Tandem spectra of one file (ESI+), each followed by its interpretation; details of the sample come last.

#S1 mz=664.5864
67.0543 (297, C5H7+), 69.0699 (328, C5H9+), 81.0697 (487, C6H9+), 83.0854 (248, C6H11+), 93.0699 (160, C7H9+), 95.0853 (511, C7H11+), 97.1009 (215, C7H13+), 109.1008 (270, C8H13+), 121.1010 (214, C9H13+), 337.2727 (999, C21H37O3+), 339.2887 (782, C21H39O3+), 365.3045 (557, C23H41O3+), 367.3199 (995, C23H43O3+), 629.5509 (176, C41H73O4+ (loss of H2O + NH3))
Annotation?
Level 3: DG 38:3 | C41H74O5 | [M+NH4]+. CE 27.5.

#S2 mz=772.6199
60.0809 (31), 67.0542 (15), 81.0696 (18), 86.0962 (126, C5H12N+), 95.0852 (15), 104.1068 (13), 124.9996 (52, C2H6O4P+), 167.0551 (23), 184.0730 (999), 185.0767 (25), 225.0424 (30), 239.0945 (61), 299.0605 (22), 631.5644 (16)
Which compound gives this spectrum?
[M+H]+ of PC O-36:2, C44H86NO7P (rule-based lipid annotation). Only the total of carbons and double bonds is known. CE 27.5.

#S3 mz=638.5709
57.0701 (132, C4H9+), 67.0543 (141, C5H7+), 69.0699 (111, C5H9+), 71.0855 (143, C5H11+), 81.0697 (236, C6H9+), 95.0853 (252, C7H11+), 102.1275 (200), 109.1010 (157, C8H13+), 313.2732 (134, C19H37O3+), 337.2728 (767, C21H37O3+), 339.2886 (432, C21H39O3+), 341.3042 (999, C21H41O3+), 342.3073 (129), 603.5339 (123, C39H71O4+ (loss of H2O + NH3))
Which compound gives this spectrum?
Composition C39H76NO5+; not identified further. Class: Glycerolipids. Confidence 1.00. CE 27.5.

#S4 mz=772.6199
60.0809 (30), 81.0698 (14), 86.0962 (130, C5H12N+), 95.0853 (18), 124.9996 (54, C2H6O4P+), 167.0553 (24), 184.0730 (999), 185.0766 (24), 221.0838 (18), 225.0426 (36), 239.0943 (66), 295.1024 (14), 299.0612 (26), 631.5644 (16)
What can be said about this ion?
Lipid: PC O-36:2 (C44H86NO7P, [M+H]+). Only the total of carbons and double bonds is known. CE 27.5.

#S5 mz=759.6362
60.0809 (25), 86.0962 (118, C5H12N+), 124.9996 (52, C2H6O4P+), 184.0730 (999), 185.0766 (30)
What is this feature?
SM 38:1;O2, C43H87N2O6P, [M+H]+; sphingomyelin by its class-specific fragments. CE 27.5.

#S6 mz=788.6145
60.0809 (30), 86.0962 (128, C5H12N+), 124.9996 (44, C2H6O4P+), 184.0730 (999), 185.0766 (18)
What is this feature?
phosphatidylcholine; PC 36:1; C44H86NO8P; [M+H]+. Only the total of carbons and double bonds is known. CE 27.5.

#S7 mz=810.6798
60.0809 (27), 67.0542 (10), 71.0728 (16), 81.0696 (14), 82.0649 (14), 86.0962 (176), 95.0853 (12), 124.9996 (56), 146.9815 (100), 184.0731 (999), 252.2681 (36), 264.2681 (472, C18H34N+), 265.2725 (30), 282.2785 (35)
Identity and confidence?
Fragments are those of a hexosylceramide. Mass fits HexCer 18:1;O2/24:1, C48H91NO8, as [M+H]+. Double-bond positions are not determined. CE 27.5.

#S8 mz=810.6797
60.0809 (29), 67.0542 (15), 71.0728 (19), 81.0696 (13), 82.0649 (15), 86.0962 (205), 95.0853 (16), 124.9996 (73), 146.9815 (110), 184.0730 (999), 252.2680 (37), 264.2681 (574, C18H34N+), 265.2715 (29), 282.2785 (41, C18H36NO+)
Identity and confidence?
Fragments are those of a hexosylceramide. Mass fits HexCer 18:1;O2/24:1, C48H91NO8, as [M+H]+. CE 27.5.

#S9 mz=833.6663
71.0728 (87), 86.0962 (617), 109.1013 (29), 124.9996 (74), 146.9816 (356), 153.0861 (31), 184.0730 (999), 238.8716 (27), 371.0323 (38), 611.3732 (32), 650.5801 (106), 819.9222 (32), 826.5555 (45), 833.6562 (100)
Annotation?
No confident match or formula. CE 27.5.

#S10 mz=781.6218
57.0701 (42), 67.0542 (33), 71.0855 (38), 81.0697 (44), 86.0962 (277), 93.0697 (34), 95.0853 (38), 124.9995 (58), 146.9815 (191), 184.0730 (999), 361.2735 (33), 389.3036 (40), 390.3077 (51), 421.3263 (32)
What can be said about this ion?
Not annotated. CE 27.5.

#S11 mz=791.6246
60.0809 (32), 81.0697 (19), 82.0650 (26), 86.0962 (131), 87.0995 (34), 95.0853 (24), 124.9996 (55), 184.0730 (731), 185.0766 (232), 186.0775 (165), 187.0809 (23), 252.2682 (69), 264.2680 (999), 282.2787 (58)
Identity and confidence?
No confident match or formula. CE 27.5.

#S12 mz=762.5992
60.0809 (27), 86.0962 (123, C5H12N+), 124.9995 (52, C2H6O4P+), 184.0730 (999), 185.0765 (25)
What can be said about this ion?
PC 34:0, C42H84NO8P, [M+H]+; phosphatidylcholine by its class-specific fragments. CE 27.5.

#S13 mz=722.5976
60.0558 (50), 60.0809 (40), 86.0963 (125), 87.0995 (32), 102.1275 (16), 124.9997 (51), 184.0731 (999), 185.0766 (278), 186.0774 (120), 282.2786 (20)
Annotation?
No confident match or formula. CE 27.5.

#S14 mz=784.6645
57.0700 (31), 71.0854 (29), 82.0648 (25), 86.0962 (245), 95.0854 (33), 124.9996 (26), 146.9814 (350), 184.0730 (534), 252.2680 (63, C17H34N+), 264.2681 (999, C18H34N+), 265.2712 (80), 282.2783 (72, C18H36NO+), 601.5158 (23), 604.5989 (27)
What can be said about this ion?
Lipid: HexCer 18:1;O2/22:0 (C46H89NO8, [M+H]+). CE 27.5.

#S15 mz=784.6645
57.0701 (38), 71.0729 (30), 71.0855 (37), 81.0696 (36), 86.0962 (301), 95.0854 (44, C7H11+), 124.9998 (39), 146.9815 (447), 184.0730 (706), 252.2682 (70, C17H34N+), 264.2681 (999, C18H34N+), 265.2718 (74), 282.2788 (73, C18H36NO+), 601.5128 (30)
What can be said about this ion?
Head-group and chain ions give hexosylceramide: HexCer 18:1;O2/22:0, C46H89NO8, [M+H]+. CE 27.5.

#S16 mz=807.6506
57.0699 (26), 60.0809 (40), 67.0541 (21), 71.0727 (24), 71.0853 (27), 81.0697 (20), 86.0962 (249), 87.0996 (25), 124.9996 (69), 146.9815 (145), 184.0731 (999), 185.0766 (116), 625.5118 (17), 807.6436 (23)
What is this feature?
Unassigned. CE 27.5.

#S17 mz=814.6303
60.0809 (29), 86.0962 (148, C5H12N+), 124.9996 (66, C2H6O4P+), 184.0730 (999), 185.0765 (40), 186.0775 (16)
Annotation?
Fragments are those of a phosphatidylcholine. Mass fits PC 38:2, C46H88NO8P, as [M+H]+. CE 27.5.

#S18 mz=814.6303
60.0809 (36), 86.0962 (151, C5H12N+), 104.1067 (12), 124.9995 (67, C2H6O4P+), 184.0730 (999), 185.0766 (48), 186.0776 (19)
Annotation?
[M+H]+ of PC 38:2, C46H88NO8P (rule-based lipid annotation). CE 27.5.

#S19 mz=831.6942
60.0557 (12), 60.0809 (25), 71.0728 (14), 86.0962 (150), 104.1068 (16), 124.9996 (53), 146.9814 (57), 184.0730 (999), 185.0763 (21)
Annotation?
Unknown. CE 27.5.

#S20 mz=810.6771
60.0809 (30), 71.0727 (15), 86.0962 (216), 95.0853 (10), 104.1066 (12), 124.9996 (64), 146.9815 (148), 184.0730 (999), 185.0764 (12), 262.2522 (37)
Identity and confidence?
No confident match or formula. CE 27.5.

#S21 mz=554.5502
88.0755 (176), 102.0910 (140), 270.2789 (515, C17H36NO+), 283.2628 (625, C18H35O2+), 298.3097 (458, C19H40NO+), 311.2935 (522, C20H39O2+), 554.5493 (999, C35H72NO3+ precursor)
Identity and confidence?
Composition C35H72NO3+; not identified further. Confidence 0.99. CE 27.5.

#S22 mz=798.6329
60.0557 (18), 60.0809 (32), 71.0728 (18), 86.0962 (162, C5H12N+), 87.0996 (12), 124.9996 (55, C2H6O4P+), 146.9815 (46), 184.0730 (999), 185.0768 (70), 186.0774 (27), 264.2677 (42, C18H34N+)
Annotation?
[M+H]+ of PC O-38:3, C46H88NO7P. Confidence 0.96. CE 27.5.

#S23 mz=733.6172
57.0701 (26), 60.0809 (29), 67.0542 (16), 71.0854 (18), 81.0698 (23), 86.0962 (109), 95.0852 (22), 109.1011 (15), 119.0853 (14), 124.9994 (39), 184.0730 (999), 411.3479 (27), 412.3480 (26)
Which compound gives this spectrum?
Not annotated. CE 27.5.

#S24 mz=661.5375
57.0700 (692, C4H9+), 71.0854 (646, C5H11+), 81.0697 (434, C6H9+), 83.0854 (180, C6H11+), 85.1010 (473, C6H13+), 95.0853 (762, C7H11+), 109.1010 (428, C8H13+), 411.3470 (339, C25H47O4+), 433.3303 (411), 439.3763 (402, C27H51O4+), 461.3601 (750, C27H50NaO4+), 467.4081 (178, C29H55O4+), 489.3914 (486, C29H54NaO4+), 661.5344 (999, C39H74NaO6+ precursor)
Identity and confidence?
Ion formula probably C39H74NaO6+. CE 27.5.

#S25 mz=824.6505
60.0557 (40), 60.0809 (36), 81.0695 (25), 86.0962 (173, C5H12N+), 124.9996 (66, C2H6O4P+), 146.9814 (44), 184.0730 (999), 185.0767 (37), 264.2683 (193, C18H34N+), 397.3656 (25)
Which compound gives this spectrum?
Ion C48H91NO7P+, likely [M+H]+ of C48H90NO7P; structure open. Class: Glycerophospholipids. Confidence 0.93. CE 27.5.

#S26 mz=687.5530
57.0701 (746, C4H9+), 67.0543 (395, C5H7+), 71.0855 (522, C5H11+), 81.0697 (658, C6H9+), 85.1009 (366, C6H13+), 90.9764 (454), 95.0853 (741, C7H11+), 109.1012 (362, C8H13+), 487.3729 (555), 619.5266 (563), 687.5514 (999, C41H76NaO6+ precursor)
What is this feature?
Ion formula probably C41H76NaO6+. CE 27.5.

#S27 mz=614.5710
71.0854 (366, C5H11+), 89.0596 (419), 313.2733 (999, C19H37O3+), 341.3048 (936, C21H41O3+), 579.5308 (359)
Best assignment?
Level 3: DG 16:0_18:0 | C37H72O5 | [M+NH4]+. The spectrum gives chain length, not branching or attachment site. CE 27.5.

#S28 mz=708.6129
57.0701 (174, C4H9+), 59.0605 (338), 60.0558 (999), 67.0542 (161, C5H7+), 71.0855 (183, C5H11+), 81.0697 (224, C6H9+), 95.0853 (238, C7H11+), 109.1010 (144, C8H13+), 409.3300 (252, C25H45O4+), 411.3460 (275, C25H47O4+), 435.3459 (255, C27H47O4+), 463.3763 (117, C29H51O4+), 491.4070 (143), 521.4544 (146, C33H61O4+)
Identity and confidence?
Level 3: TG 40:2 | C43H78O6 | [M+NH4]+. CE 27.5.

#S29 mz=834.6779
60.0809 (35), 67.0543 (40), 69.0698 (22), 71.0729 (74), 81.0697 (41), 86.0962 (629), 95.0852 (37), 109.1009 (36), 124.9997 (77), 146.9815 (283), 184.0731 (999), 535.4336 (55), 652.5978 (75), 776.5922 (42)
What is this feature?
Unknown. CE 27.5.

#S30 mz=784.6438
57.0701 (301, C4H9+), 67.0543 (193, C5H7+), 71.0855 (229, C5H11+), 81.0697 (257, C6H9+), 85.1011 (156, C6H13+), 86.0962 (215, C5H12N+), 91.0541 (134, C7H7+), 93.0697 (132, C7H9+), 95.0853 (382, C7H11+), 109.1010 (263, C8H13+), 146.9816 (189), 183.1743 (119, C12H23O+), 184.0731 (999), 439.3773 (627, C27H51O4+)
Identity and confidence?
Level 4: C49H86NO6+. CE 27.5.

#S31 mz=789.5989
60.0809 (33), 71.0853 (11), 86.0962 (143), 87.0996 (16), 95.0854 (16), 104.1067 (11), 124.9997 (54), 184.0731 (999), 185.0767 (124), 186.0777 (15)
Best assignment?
Unassigned. CE 27.5.

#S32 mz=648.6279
56.0496 (14), 67.0541 (18), 81.0696 (21), 82.0650 (36), 93.0697 (14), 95.0852 (20), 109.1008 (14), 250.2528 (66, C17H32N+), 262.2524 (999, C18H32N+), 263.2560 (88), 264.2682 (138, C18H34N+), 280.2629 (99, C18H34NO+), 282.2786 (15), 368.3880 (19)
What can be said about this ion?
Ion C42H82NO3+, likely [M+H]+ of C42H81NO3; structure open. Confidence 0.97. CE 27.5.

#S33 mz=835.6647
71.0728 (164), 81.0696 (55, C6H9+), 86.0963 (999, C5H12N+), 95.0853 (47, C7H11+), 146.9815 (530, C2H5NaO4P+), 184.0731 (256), 277.7202 (45), 288.1383 (44), 400.7483 (46), 466.5036 (45), 652.5975 (161, C42H79NNaO2+), 776.5878 (63), 831.7311 (52), 835.6733 (62, C47H93N2NaO6P+ precursor)
Identity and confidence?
Ion C47H93N2NaO6P+, likely [M+Na]+ of C47H93N2O6P; structure open. Confidence 0.93. CE 27.5.
